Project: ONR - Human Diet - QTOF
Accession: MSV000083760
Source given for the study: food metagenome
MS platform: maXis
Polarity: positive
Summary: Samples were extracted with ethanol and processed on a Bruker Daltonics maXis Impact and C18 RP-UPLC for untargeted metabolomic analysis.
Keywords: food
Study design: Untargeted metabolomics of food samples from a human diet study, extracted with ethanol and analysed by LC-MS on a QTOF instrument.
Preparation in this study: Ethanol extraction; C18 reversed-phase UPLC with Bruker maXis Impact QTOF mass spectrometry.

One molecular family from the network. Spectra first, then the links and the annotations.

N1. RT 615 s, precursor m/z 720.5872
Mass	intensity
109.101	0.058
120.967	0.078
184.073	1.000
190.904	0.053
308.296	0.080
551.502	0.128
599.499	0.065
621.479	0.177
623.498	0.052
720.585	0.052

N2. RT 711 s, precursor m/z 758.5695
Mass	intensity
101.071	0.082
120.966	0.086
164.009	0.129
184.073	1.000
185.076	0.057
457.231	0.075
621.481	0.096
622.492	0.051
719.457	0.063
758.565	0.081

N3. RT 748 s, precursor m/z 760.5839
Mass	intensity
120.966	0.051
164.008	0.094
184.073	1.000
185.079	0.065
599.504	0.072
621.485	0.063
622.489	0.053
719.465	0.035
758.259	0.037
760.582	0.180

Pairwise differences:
N3 = N2 +H2 (2.014)
N3 = N1 +C2O (39.997)

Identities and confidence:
N3: Lipid: PC 34:1 (C42H82NO8P, [M+H]+).
N2: phosphatidylcholine; PC 34:2; C42H80NO8P; [M+H]+. Only the total of carbons and double bonds is known.
N1: Lipid: PC O-32:0 (C40H82NO7P, [M+H]+).
